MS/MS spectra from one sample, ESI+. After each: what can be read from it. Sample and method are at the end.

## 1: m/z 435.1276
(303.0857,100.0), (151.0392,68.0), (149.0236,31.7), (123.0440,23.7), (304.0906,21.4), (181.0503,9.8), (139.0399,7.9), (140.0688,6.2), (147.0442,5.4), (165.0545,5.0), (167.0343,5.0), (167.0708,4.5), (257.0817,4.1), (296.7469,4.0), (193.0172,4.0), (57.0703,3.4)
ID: Ion C21H23O10+, likely [M+H]+ of C21H22O10; structure open. (p = 0.83). RT = 0.7 min.
Structure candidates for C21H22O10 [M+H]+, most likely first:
OCC1OC2(Cc3c(cc(O)c4c3OC(c3ccc(O)c(O)c3)C(O)C4)O2)C(O)C1O (0.10)
Oc1ccc(C2Oc3c(c(O)cc4c3CC3(OCC(O)C(O)C3O)O4)CC2O)cc1O (0.08)
something else (0.82)
Peak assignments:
m/z 123.0440 C7H7O2+
m/z 139.0399 C7H7O3+
m/z 147.0442 C9H7O2+
m/z 149.0236 C8H5O3+
m/z 151.0392 C8H7O3+
m/z 165.0545 C9H9O3+
m/z 167.0343 C8H7O4+
m/z 167.0708 C9H11O3+
m/z 181.0503 C9H9O4+
m/z 257.0817 C15H13O4+
m/z 303.0857 C16H15O6+

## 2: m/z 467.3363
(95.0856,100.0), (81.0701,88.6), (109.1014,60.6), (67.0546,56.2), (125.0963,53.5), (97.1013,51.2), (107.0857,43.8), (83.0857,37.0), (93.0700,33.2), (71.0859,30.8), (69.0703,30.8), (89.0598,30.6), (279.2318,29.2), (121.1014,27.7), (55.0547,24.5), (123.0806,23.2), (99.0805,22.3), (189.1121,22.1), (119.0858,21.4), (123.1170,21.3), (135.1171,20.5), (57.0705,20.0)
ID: Composition C27H47O6+; not identified further. Class: Fatty Acyls. (p = 0.97). RT = 4.1 min.
Peak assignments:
m/z 55.0547 C4H7+
m/z 57.0705 C4H9+
m/z 67.0546 C5H7+
m/z 69.0703 C5H9+
m/z 71.0859 C5H11+
m/z 81.0701 C6H9+
m/z 83.0857 C6H11+
m/z 93.0700 C7H9+
m/z 95.0856 C7H11+
m/z 97.1013 C7H13+
m/z 99.0805 C6H11O+
m/z 107.0857 C8H11+
m/z 109.1014 C8H13+
m/z 119.0858 C9H11+
m/z 121.1014 C9H13+
m/z 123.0806 C8H11O+
m/z 123.1170 C9H15+
m/z 125.0963 C8H13O+
m/z 135.1171 C10H15+
m/z 189.1121 C9H17O4+
m/z 279.2318 C18H31O2+

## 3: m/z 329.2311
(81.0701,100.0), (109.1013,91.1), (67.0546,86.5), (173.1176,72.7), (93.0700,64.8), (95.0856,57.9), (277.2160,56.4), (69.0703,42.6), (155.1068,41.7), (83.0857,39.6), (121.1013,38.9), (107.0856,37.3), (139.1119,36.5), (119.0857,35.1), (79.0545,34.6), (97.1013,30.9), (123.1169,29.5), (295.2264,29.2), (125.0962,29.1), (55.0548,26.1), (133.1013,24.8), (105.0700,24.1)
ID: Level 3: related to FA 18:3;O, with +H2O2 (+34.0055 Da). (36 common, 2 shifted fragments) That gives C18H32O5 ([M+H]+). Most simply two hydroxyls across a double bond, position undetermined. The scaffold is a hypothesis. RT = 3.6 min.
Peak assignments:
m/z 55.0548 C4H7+
m/z 67.0546 C5H7+
m/z 69.0703 C5H9+
m/z 79.0545 C6H7+
m/z 81.0701 C6H9+
m/z 83.0857 C6H11+
m/z 93.0700 C7H9+
m/z 95.0856 C7H11+
m/z 97.1013 C7H13+
m/z 105.0700 C8H9+
m/z 107.0856 C8H11+
m/z 109.1013 C8H13+
m/z 119.0857 C9H11+
m/z 121.1013 C9H13+
m/z 123.1169 C9H15+
m/z 125.0962 C8H13O+
m/z 133.1013 C10H13+
m/z 155.1068 C9H15O2+

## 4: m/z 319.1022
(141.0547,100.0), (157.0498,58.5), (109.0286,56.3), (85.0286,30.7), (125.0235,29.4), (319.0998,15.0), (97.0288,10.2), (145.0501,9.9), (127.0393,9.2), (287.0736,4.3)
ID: The ion is best explained as C13H19O9+. RT = 0.4 min.
Peak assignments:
m/z 85.0286 C4H5O2+
m/z 97.0288 C5H5O2+
m/z 109.0286 C6H5O2+
m/z 125.0235 C6H5O3+
m/z 127.0393 C6H7O3+
m/z 141.0547 C7H9O3+
m/z 145.0501 C6H9O4+
m/z 157.0498 C7H9O4+
m/z 319.0998 C13H19O9+ precursor

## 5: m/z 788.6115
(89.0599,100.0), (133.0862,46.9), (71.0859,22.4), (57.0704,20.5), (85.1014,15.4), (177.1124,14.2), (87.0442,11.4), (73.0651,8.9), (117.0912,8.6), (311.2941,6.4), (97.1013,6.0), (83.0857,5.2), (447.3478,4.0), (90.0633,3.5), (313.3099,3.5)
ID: Ion C40H86NO13+, likely [M+NH4]+ of C40H82O13; structure open. Class: Organooxygen compounds. (p = 0.99). RT = 5.4 min.
Structure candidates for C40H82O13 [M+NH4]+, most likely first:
CCCCCCCCCCCCCCCCOCCOCCOCCOCCOCCOCCOCCOCCOCCOCCOCCOCCO (0.30)
something else (0.70)
Peak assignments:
m/z 57.0704 C4H9+
m/z 71.0859 C5H11+
m/z 73.0651 C4H9O+
m/z 83.0857 C6H11+
m/z 85.1014 C6H13+
m/z 87.0442 C4H7O2+
m/z 89.0599 C4H9O2+
m/z 97.1013 C7H13+
m/z 117.0912 C6H13O2+
m/z 133.0862 C6H13O3+
m/z 177.1124 C8H17O4+
m/z 311.2941 C20H39O2+

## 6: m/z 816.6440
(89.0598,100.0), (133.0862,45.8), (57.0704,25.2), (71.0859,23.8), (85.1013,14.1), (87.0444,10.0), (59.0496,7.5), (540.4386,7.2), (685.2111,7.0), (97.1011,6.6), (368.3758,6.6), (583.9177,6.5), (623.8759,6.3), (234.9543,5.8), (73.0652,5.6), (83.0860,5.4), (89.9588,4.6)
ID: Ion C42H90NO13+, likely [M+NH4]+ of C42H86O13; structure open. Class: Organooxygen compounds. (p = 0.95). RT = 5.7 min.
Structure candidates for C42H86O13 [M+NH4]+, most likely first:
CCCCCCCCCCCCCCCCCCOCCOCCOCCOCCOCCOCCOCCOCCOCCOCCOCCOCCO (0.49)
something else (0.51)
Peak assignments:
m/z 57.0704 C4H9+
m/z 59.0496 C3H7O+
m/z 71.0859 C5H11+
m/z 73.0652 C4H9O+
m/z 83.0860 C6H11+
m/z 85.1013 C6H13+
m/z 87.0444 C4H7O2+
m/z 89.0598 C4H9O2+
m/z 97.1011 C7H13+
m/z 133.0862 C6H13O3+

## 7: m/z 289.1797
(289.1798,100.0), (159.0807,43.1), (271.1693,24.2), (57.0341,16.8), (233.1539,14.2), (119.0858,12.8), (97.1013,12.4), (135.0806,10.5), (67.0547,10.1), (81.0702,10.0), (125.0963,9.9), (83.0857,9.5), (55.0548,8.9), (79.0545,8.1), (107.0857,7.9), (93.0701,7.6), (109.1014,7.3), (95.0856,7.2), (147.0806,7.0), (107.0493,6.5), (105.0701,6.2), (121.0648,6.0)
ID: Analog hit: FA 18:4;O | [M+H-H2O]+ | delta +13.9793 | +O -H2. 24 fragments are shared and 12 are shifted. That gives C18H25O3+. Treat the relationship as a lead only. RT = 3.4 min.
Peak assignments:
m/z 55.0548 C4H7+
m/z 57.0341 C3H5O+
m/z 67.0547 C5H7+
m/z 79.0545 C6H7+
m/z 81.0702 C6H9+
m/z 83.0857 C6H11+
m/z 93.0701 C7H9+
m/z 95.0856 C7H11+
m/z 97.1013 C7H13+
m/z 105.0701 C8H9+
m/z 107.0493 C7H7O+
m/z 107.0857 C8H11+
m/z 109.1014 C8H13+
m/z 119.0858 C9H11+
m/z 121.0648 C8H9O+
m/z 125.0963 C8H13O+
m/z 135.0806 C9H11O+
m/z 147.0806 C10H11O+
m/z 159.0807 C11H11O+
m/z 233.1539 C15H21O2+ loss of C3H4O
m/z 271.1693 C18H23O2+ loss of H2O
m/z 289.1798 C18H25O3+ precursor

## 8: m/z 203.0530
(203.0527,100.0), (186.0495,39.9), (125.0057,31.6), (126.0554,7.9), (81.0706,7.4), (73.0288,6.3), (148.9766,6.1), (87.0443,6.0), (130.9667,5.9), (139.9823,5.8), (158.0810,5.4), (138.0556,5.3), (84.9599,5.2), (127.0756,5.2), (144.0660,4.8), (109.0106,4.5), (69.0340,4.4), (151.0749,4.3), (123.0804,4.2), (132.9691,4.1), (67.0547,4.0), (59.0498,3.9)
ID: Diphenylsulfoxide, [O-][S+](c1ccccc1)c1ccccc1; C12H10OS, [M+H]+. No standard was run. Class: Benzene and substituted derivatives. (p = 1.00). RT = 8.3 min.
Structure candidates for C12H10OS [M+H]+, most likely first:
Diphenylsulfoxide, [O-][S+](c1ccccc1)c1ccccc1 (1.00)
something else (0.00)
Peak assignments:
m/z 67.0547 C5H7+
m/z 69.0340 C4H5O+
m/z 109.0106 C6H5S+ loss of C6H6O
m/z 125.0057 C6H5OS+ loss of C6H6
m/z 186.0495 C12H10S+•
m/z 203.0527 C12H11OS+ precursor

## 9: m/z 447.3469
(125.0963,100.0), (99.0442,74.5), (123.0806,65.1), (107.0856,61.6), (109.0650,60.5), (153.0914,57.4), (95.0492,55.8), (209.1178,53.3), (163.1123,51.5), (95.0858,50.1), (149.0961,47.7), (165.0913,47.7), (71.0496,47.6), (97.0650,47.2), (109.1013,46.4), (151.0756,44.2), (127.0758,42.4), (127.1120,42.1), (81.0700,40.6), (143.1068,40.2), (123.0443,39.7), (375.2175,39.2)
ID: The ion is best explained as C28H47O4+. RT = 2.4 min.
Peak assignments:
m/z 71.0496 C4H7O+
m/z 81.0700 C6H9+
m/z 95.0492 C6H7O+
m/z 95.0858 C7H11+
m/z 97.0650 C6H9O+
m/z 99.0442 C5H7O2+
m/z 107.0856 C8H11+
m/z 109.0650 C7H9O+
m/z 109.1013 C8H13+
m/z 123.0443 C7H7O2+
m/z 123.0806 C8H11O+
m/z 125.0963 C8H13O+
m/z 127.0758 C7H11O2+
m/z 127.1120 C8H15O+
m/z 143.1068 C8H15O2+
m/z 149.0961 C10H13O+
m/z 151.0756 C9H11O2+
m/z 153.0914 C9H13O2+
m/z 163.1123 C11H15O+
m/z 165.0913 C10H13O2+
m/z 209.1178 C12H17O3+

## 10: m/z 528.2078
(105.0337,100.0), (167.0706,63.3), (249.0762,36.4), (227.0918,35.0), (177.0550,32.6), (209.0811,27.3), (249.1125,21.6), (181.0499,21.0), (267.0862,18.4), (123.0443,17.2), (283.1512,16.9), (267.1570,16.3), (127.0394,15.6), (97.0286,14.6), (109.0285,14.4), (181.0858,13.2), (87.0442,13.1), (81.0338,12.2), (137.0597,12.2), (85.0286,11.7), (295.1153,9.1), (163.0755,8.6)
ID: Ion C24H34NO12+, likely [M+NH4]+ of C24H30O12; structure open. (p = 0.95). RT = 1.9 min.
Peak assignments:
m/z 81.0338 C5H5O+
m/z 85.0286 C4H5O2+
m/z 87.0442 C4H7O2+
m/z 97.0286 C5H5O2+
m/z 105.0337 C7H5O+
m/z 109.0285 C6H5O2+
m/z 123.0443 C7H7O2+
m/z 127.0394 C6H7O3+
m/z 137.0597 C8H9O2+
m/z 163.0755 C10H11O2+
m/z 167.0706 C9H11O3+
m/z 177.0550 C10H9O3+
m/z 181.0499 C9H9O4+
m/z 181.0858 C10H13O3+
m/z 209.0811 C11H13O4+
m/z 227.0918 C11H15O5+
m/z 249.0762 C13H13O5+
m/z 249.1125 C14H17O4+
m/z 267.0862 C13H15O6+

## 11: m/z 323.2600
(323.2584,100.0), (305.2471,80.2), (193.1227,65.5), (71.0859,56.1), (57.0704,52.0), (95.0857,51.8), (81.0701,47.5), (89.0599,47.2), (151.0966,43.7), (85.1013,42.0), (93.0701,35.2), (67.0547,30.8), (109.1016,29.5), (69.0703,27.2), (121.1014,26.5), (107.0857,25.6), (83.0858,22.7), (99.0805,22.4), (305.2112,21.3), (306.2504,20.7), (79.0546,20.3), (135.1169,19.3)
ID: Composition C20H35O3+; not identified further. (p = 1.00). RT = 4.2 min.
Peak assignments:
m/z 57.0704 C4H9+
m/z 67.0547 C5H7+
m/z 69.0703 C5H9+
m/z 71.0859 C5H11+
m/z 79.0546 C6H7+
m/z 81.0701 C6H9+
m/z 83.0858 C6H11+
m/z 85.1013 C6H13+
m/z 93.0701 C7H9+
m/z 95.0857 C7H11+
m/z 99.0805 C6H11O+
m/z 107.0857 C8H11+
m/z 109.1016 C8H13+
m/z 121.1014 C9H13+
m/z 135.1169 C10H15+
m/z 193.1227 C12H17O2+
m/z 305.2471 C20H33O2+ loss of H2O
m/z 323.2584 C20H35O3+ precursor

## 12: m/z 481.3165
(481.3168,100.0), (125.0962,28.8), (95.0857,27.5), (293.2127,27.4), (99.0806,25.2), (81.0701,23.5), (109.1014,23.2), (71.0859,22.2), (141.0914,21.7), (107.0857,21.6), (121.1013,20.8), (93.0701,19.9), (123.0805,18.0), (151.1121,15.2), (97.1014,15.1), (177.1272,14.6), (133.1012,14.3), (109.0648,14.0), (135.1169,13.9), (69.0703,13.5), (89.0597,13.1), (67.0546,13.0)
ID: Composition C27H45O7+; not identified further. (p = 0.97). RT = 4.0 min.
Peak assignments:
m/z 67.0546 C5H7+
m/z 69.0703 C5H9+
m/z 71.0859 C5H11+
m/z 81.0701 C6H9+
m/z 93.0701 C7H9+
m/z 95.0857 C7H11+
m/z 97.1014 C7H13+
m/z 99.0806 C6H11O+
m/z 107.0857 C8H11+
m/z 109.0648 C7H9O+
m/z 109.1014 C8H13+
m/z 121.1013 C9H13+
m/z 123.0805 C8H11O+
m/z 125.0962 C8H13O+
m/z 133.1012 C10H13+
m/z 135.1169 C10H15+
m/z 141.0914 C8H13O2+
m/z 151.1121 C10H15O+
m/z 177.1272 C12H17O+
m/z 293.2127 C18H29O3+
m/z 481.3168 C27H45O7+ precursor

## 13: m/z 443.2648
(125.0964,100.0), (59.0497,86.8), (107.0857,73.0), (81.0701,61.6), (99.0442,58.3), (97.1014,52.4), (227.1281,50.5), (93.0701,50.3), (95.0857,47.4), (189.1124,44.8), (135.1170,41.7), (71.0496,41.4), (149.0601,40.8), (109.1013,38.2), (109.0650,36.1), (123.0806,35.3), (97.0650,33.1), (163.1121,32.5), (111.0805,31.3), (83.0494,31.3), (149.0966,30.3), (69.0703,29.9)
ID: Composition C23H39O8+; not identified further. (p = 0.95). RT = 3.3 min.
Peak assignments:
m/z 59.0497 C3H7O+
m/z 69.0703 C5H9+
m/z 71.0496 C4H7O+
m/z 81.0701 C6H9+
m/z 83.0494 C5H7O+
m/z 93.0701 C7H9+
m/z 95.0857 C7H11+
m/z 97.0650 C6H9O+
m/z 97.1014 C7H13+
m/z 99.0442 C5H7O2+
m/z 107.0857 C8H11+
m/z 109.0650 C7H9O+
m/z 109.1013 C8H13+
m/z 111.0805 C7H11O+
m/z 123.0806 C8H11O+
m/z 125.0964 C8H13O+
m/z 135.1170 C10H15+
m/z 149.0601 C9H9O2+
m/z 149.0966 C10H13O+
m/z 163.1121 C11H15O+
m/z 189.1124 C9H17O4+
m/z 227.1281 C12H19O4+

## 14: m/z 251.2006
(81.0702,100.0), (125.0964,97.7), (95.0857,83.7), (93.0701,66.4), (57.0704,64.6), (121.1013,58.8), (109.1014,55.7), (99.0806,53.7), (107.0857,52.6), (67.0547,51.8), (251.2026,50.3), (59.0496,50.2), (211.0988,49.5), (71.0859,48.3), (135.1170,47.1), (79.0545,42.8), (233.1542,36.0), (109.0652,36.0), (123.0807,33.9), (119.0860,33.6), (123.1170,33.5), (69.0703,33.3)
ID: No confident match or formula. RT = 3.4 min

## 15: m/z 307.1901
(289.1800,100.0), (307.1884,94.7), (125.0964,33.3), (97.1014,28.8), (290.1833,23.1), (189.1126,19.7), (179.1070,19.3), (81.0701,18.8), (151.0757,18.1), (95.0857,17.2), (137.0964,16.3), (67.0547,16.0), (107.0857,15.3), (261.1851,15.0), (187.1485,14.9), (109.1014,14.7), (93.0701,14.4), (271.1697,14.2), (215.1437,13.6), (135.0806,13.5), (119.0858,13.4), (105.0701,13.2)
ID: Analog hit: FA 18:2;O3 | [M+H-2H2O]+ | delta +13.9793 | +O -H2. (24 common, 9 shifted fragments) That gives C18H27O4+. The link is tentative. RT = 3.5 min.
Peak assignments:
m/z 67.0547 C5H7+
m/z 81.0701 C6H9+
m/z 93.0701 C7H9+
m/z 95.0857 C7H11+
m/z 97.1014 C7H13+
m/z 105.0701 C8H9+
m/z 107.0857 C8H11+
m/z 109.1014 C8H13+
m/z 119.0858 C9H11+
m/z 125.0964 C8H13O+
m/z 135.0806 C9H11O+
m/z 137.0964 C9H13O+
m/z 151.0757 C9H11O2+
m/z 189.1126 C9H17O4+
m/z 261.1851 C17H25O2+ loss of CH2O2
m/z 271.1697 C18H23O2+ loss of 2 H2O
m/z 289.1800 C18H25O3+ loss of H2O
m/z 307.1884 C18H27O4+ precursor

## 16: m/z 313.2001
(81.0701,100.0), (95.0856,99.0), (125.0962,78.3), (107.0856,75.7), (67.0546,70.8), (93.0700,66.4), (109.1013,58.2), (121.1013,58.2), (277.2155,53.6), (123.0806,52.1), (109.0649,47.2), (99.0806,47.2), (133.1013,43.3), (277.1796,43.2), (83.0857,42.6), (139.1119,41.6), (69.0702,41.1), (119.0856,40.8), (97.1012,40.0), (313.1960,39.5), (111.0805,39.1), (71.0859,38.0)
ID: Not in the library, but it fragments like Sterebin A (CC(=O)C=CC1C(C)(O)C(O)C(O)C2C(C)(C)CCCC21C) offset by +1.9793 = +O -CH2. 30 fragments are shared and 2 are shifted. Likely C17H28O5, observed as [M+H]+. The link is tentative. RT = 3.0 min.
Peak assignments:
m/z 67.0546 C5H7+
m/z 69.0702 C5H9+
m/z 71.0859 C5H11+
m/z 81.0701 C6H9+
m/z 83.0857 C6H11+
m/z 93.0700 C7H9+
m/z 95.0856 C7H11+
m/z 97.1012 C7H13+
m/z 99.0806 C6H11O+
m/z 107.0856 C8H11+
m/z 109.0649 C7H9O+
m/z 109.1013 C8H13+
m/z 111.0805 C7H11O+
m/z 119.0856 C9H11+
m/z 121.1013 C9H13+
m/z 123.0806 C8H11O+
m/z 125.0962 C8H13O+
m/z 133.1013 C10H13+

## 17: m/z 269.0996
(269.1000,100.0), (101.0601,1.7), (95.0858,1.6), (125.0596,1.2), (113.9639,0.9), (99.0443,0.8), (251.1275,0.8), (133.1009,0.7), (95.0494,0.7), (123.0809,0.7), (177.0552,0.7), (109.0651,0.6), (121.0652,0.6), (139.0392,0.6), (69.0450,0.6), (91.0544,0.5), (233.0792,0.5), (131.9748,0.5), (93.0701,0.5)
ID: Composition C11H18NaO6+; not identified further. Another ion of the same compound would help confirm this. (p = 0.96). RT = 1.4 min.
Peak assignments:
m/z 91.0544 C7H7+
m/z 93.0701 C7H9+
m/z 95.0494 C6H7O+
m/z 95.0858 C7H11+
m/z 99.0443 C5H7O2+
m/z 101.0601 C5H9O2+
m/z 109.0651 C7H9O+
m/z 121.0652 C8H9O+
m/z 123.0809 C8H11O+
m/z 125.0596 C7H9O2+
m/z 133.1009 C10H13+
m/z 139.0392 C7H7O3+
m/z 177.0552 C10H9O3+ loss of CH9NaO3
m/z 269.1000 C11H18NaO6+ precursor

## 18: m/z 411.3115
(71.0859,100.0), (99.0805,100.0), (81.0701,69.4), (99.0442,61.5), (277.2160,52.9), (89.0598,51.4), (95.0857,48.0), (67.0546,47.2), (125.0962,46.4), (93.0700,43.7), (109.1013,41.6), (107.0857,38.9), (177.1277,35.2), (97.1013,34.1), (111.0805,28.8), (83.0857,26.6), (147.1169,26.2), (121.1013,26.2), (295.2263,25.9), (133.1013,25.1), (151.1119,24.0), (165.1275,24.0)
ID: C24H43O5+ fits the precursor and fragments; [M+H]+ of C24H42O5. Structure not assigned. RT = 4.0 min.
Peak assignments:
m/z 67.0546 C5H7+
m/z 71.0859 C5H11+
m/z 81.0701 C6H9+
m/z 83.0857 C6H11+
m/z 93.0700 C7H9+
m/z 95.0857 C7H11+
m/z 97.1013 C7H13+
m/z 99.0442 C5H7O2+
m/z 99.0805 C6H11O+
m/z 107.0857 C8H11+
m/z 109.1013 C8H13+
m/z 111.0805 C7H11O+
m/z 121.1013 C9H13+
m/z 125.0962 C8H13O+
m/z 133.1013 C10H13+
m/z 147.1169 C11H15+
m/z 151.1119 C10H15O+
m/z 165.1275 C11H17O+
m/z 177.1277 C12H17O+
m/z 277.2160 C18H29O2+
m/z 295.2263 C18H31O3+

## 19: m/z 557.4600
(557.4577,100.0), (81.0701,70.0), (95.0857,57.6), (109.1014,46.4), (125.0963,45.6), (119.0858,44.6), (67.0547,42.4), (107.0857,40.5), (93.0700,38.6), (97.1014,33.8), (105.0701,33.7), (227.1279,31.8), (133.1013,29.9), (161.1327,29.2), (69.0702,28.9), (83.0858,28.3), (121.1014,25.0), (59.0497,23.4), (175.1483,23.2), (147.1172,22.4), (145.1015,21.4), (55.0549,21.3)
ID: Composition C36H61O4+; not identified further. (p = 1.00). RT = 4.1 min.
Peak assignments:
m/z 55.0549 C4H7+
m/z 59.0497 C3H7O+
m/z 67.0547 C5H7+
m/z 69.0702 C5H9+
m/z 81.0701 C6H9+
m/z 83.0858 C6H11+
m/z 93.0700 C7H9+
m/z 95.0857 C7H11+
m/z 97.1014 C7H13+
m/z 105.0701 C8H9+
m/z 107.0857 C8H11+
m/z 109.1014 C8H13+
m/z 119.0858 C9H11+
m/z 121.1014 C9H13+
m/z 125.0963 C8H13O+
m/z 133.1013 C10H13+
m/z 145.1015 C11H13+
m/z 147.1172 C11H15+
m/z 161.1327 C12H17+
m/z 175.1483 C13H19+
m/z 227.1279 C12H19O4+
m/z 557.4577 C36H61O4+ precursor

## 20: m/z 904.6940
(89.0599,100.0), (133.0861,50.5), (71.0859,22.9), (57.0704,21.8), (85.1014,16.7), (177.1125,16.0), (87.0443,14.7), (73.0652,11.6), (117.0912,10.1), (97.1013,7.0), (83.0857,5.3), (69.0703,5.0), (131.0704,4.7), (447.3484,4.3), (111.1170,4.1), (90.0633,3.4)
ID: Ion C46H98NO15+, likely [M+NH4]+ of C46H94O15; structure open. Class: Organooxygen compounds. (p = 0.93). RT = 5.6 min.
Structure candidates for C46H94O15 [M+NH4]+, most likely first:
CCCCCCCCCCCCCCCCCCOCCOCCOCCOCCOCCOCCOCCOCCOCCOCCOCCOCCOCCOCCO (0.49)
something else (0.51)
Peak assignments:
m/z 57.0704 C4H9+
m/z 69.0703 C5H9+
m/z 71.0859 C5H11+
m/z 73.0652 C4H9O+
m/z 83.0857 C6H11+
m/z 85.1014 C6H13+
m/z 87.0443 C4H7O2+
m/z 89.0599 C4H9O2+
m/z 97.1013 C7H13+
m/z 111.1170 C8H15+
m/z 117.0912 C6H13O2+
m/z 131.0704 C6H11O3+
m/z 133.0861 C6H13O3+
m/z 177.1125 C8H17O4+
m/z 447.3484 C28H47O4+

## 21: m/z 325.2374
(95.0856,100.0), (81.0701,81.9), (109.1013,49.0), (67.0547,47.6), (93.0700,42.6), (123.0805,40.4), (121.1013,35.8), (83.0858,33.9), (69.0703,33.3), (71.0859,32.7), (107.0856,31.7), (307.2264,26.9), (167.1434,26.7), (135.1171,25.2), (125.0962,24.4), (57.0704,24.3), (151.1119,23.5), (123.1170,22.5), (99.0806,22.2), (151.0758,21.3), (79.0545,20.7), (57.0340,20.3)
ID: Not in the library, but it fragments like FA 20:3;O2 offset by -14.0157 = -CH2. 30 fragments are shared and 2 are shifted. Ion C19H33O4+, neutral C19H32O4. The scaffold is a hypothesis. RT = 3.9 min.
Peak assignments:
m/z 57.0340 C3H5O+
m/z 57.0704 C4H9+
m/z 67.0547 C5H7+
m/z 69.0703 C5H9+
m/z 71.0859 C5H11+
m/z 79.0545 C6H7+
m/z 81.0701 C6H9+
m/z 83.0858 C6H11+
m/z 93.0700 C7H9+
m/z 95.0856 C7H11+
m/z 107.0856 C8H11+
m/z 109.1013 C8H13+
m/z 121.1013 C9H13+
m/z 123.0805 C8H11O+
m/z 123.1170 C9H15+
m/z 135.1171 C10H15+
m/z 151.0758 C9H11O2+

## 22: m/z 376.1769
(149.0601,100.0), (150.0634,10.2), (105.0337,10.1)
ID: Triethylene glycol dibenzoate, O=C(OCCOCCOCCOC(=O)c1ccccc1)c1ccccc1; C20H22O6, [M+NH4]+. No standard was run. (p = 0.97). RT = 3.8 min.
Structure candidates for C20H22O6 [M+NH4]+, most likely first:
Triethylene glycol dibenzoate, O=C(OCCOCCOCCOC(=O)c1ccccc1)c1ccccc1 (0.97)
something else (0.03)
Peak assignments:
m/z 105.0337 C7H5O+ benzoyl
m/z 149.0601 C9H9O2+

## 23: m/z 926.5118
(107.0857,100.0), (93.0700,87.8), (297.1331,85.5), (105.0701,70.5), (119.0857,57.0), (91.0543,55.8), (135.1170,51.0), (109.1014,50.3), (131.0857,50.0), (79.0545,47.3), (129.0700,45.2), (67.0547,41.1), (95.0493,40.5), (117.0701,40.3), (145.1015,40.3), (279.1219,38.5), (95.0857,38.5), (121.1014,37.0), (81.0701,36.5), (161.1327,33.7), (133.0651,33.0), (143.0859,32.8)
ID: [M+H]+ of Nystatin (C47H75NO17); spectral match. CC1C=CC=CCCC=CC=CC=CC=CC(OC2OC(C)C(O)C(N)C2O)CC2OC(O)(CC(O)C(O)CCC(O)CC(O)CC(O)CC(=O)OC(C)C(C)C1O)CC(O)C2C(=O)O. RT = 2.9 min.
Peak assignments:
m/z 67.0547 C5H7+
m/z 79.0545 C6H7+
m/z 81.0701 C6H9+
m/z 91.0543 C7H7+
m/z 93.0700 C7H9+
m/z 95.0493 C6H7O+
m/z 95.0857 C7H11+
m/z 105.0701 C8H9+
m/z 107.0857 C8H11+
m/z 109.1014 C8H13+
m/z 117.0701 C9H9+
m/z 119.0857 C9H11+
m/z 121.1014 C9H13+
m/z 129.0700 C10H9+
m/z 131.0857 C10H11+
m/z 133.0651 C9H9O+
m/z 135.1170 C10H15+
m/z 143.0859 C11H11+
m/z 145.1015 C11H13+
m/z 161.1327 C12H17+
m/z 279.1219 C15H19O5+
m/z 297.1331 C15H21O6+

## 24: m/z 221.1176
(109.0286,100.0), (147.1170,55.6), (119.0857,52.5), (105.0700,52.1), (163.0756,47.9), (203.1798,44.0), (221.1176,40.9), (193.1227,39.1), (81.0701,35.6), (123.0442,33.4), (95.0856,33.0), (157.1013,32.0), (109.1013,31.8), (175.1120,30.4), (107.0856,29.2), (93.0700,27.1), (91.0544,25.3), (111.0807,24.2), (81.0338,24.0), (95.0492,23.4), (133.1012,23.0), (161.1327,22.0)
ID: Composition C13H17O3+; not identified further. (p = 1.00). RT = 3.0 min.
Structure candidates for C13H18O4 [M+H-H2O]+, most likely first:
8-(5-formylfuran-2-yl)octanoic acid, O=Cc1ccc(CCCCCCCC(=O)O)o1 (0.37)
something else (0.63)
Peak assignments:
m/z 81.0338 C5H5O+
m/z 81.0701 C6H9+
m/z 91.0544 C7H7+
m/z 93.0700 C7H9+
m/z 95.0492 C6H7O+
m/z 95.0856 C7H11+
m/z 105.0700 C8H9+
m/z 107.0856 C8H11+
m/z 109.0286 C6H5O2+
m/z 109.1013 C8H13+
m/z 111.0807 C7H11O+
m/z 119.0857 C9H11+
m/z 123.0442 C7H7O2+ loss of C6H10O
m/z 133.1012 C10H13+ loss of C3H4O3
m/z 147.1170 C11H15+ loss of C2H2O3
m/z 157.1013 C12H13+ loss of CH2O2 + H2O
m/z 163.0756 C10H11O2+ loss of C3H6O
m/z 175.1120 C12H15O+ loss of CH2O2
m/z 193.1227 C12H17O2+ loss of CO
m/z 221.1176 C13H17O3+ precursor

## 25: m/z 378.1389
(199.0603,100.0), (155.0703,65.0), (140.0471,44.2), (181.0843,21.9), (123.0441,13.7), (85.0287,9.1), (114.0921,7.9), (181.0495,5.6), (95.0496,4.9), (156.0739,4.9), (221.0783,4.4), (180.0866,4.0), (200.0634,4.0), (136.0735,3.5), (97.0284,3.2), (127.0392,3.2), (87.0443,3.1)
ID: Composition C15H24NO10+; not identified further. Class: Tannins. (p = 1.00). RT = 1.0 min.
Peak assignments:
m/z 85.0287 C4H5O2+
m/z 95.0496 C6H7O+
m/z 123.0441 C7H7O2+
m/z 140.0471 C7H8O3+•
m/z 155.0703 C8H11O3+
m/z 180.0866 C6H14NO5+
m/z 181.0495 C9H9O4+
m/z 199.0603 C9H11O5+

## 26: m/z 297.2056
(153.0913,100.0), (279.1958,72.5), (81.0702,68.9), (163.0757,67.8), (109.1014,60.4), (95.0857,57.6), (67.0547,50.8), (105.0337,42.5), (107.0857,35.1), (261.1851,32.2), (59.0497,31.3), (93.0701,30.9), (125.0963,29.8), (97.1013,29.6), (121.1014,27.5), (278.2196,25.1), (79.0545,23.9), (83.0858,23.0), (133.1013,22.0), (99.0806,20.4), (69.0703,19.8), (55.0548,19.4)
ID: Level 3: related to FA 18:3;O, with +O -CH2 (+1.9793 Da). (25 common, 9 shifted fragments) Formula C17H28O4, [M+H]+. The link is tentative. RT = 3.2 min.
Peak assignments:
m/z 55.0548 C4H7+
m/z 59.0497 C3H7O+
m/z 67.0547 C5H7+
m/z 69.0703 C5H9+
m/z 79.0545 C6H7+
m/z 81.0702 C6H9+
m/z 83.0858 C6H11+
m/z 93.0701 C7H9+
m/z 95.0857 C7H11+
m/z 97.1013 C7H13+
m/z 99.0806 C6H11O+
m/z 107.0857 C8H11+
m/z 109.1014 C8H13+
m/z 121.1014 C9H13+
m/z 125.0963 C8H13O+
m/z 133.1013 C10H13+
m/z 153.0913 C9H13O2+
m/z 261.1851 C17H25O2+ loss of 2 H2O
m/z 279.1958 C17H27O3+ loss of H2O

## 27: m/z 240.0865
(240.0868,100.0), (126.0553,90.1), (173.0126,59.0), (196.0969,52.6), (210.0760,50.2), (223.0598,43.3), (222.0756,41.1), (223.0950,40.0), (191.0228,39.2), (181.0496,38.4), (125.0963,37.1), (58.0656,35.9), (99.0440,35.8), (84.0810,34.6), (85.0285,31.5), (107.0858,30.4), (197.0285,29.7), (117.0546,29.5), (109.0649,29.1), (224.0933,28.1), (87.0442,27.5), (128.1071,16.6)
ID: Composition C11H14NO5+; not identified further. (p = 0.93). RT = 0.4 min.
Peak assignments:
m/z 58.0656 C3H8N+
m/z 84.0810 C5H10N+
m/z 85.0285 C4H5O2+
m/z 87.0442 C4H7O2+
m/z 99.0440 C5H7O2+
m/z 107.0858 C8H11+
m/z 109.0649 C7H9O+
m/z 117.0546 C5H9O3+
m/z 125.0963 C8H13O+
m/z 126.0553 C6H8NO2+
m/z 181.0496 C9H9O4+ loss of C2H5NO
m/z 196.0969 C10H14NO3+ loss of CO2
m/z 210.0760 C10H12NO4+ loss of CH2O
m/z 222.0756 C11H12NO4+ loss of H2O
m/z 223.0598 C11H11O5+ loss of NH3
m/z 240.0868 C11H14NO5+ precursor

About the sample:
Organism or sample type: Homo sapiens
Instrument: Q Exactive
This injection: method: C18 reverse phase, positive ESI, Q Exactive; extract: ethanol-water (9:1); material: arm skin swab; time: day 2
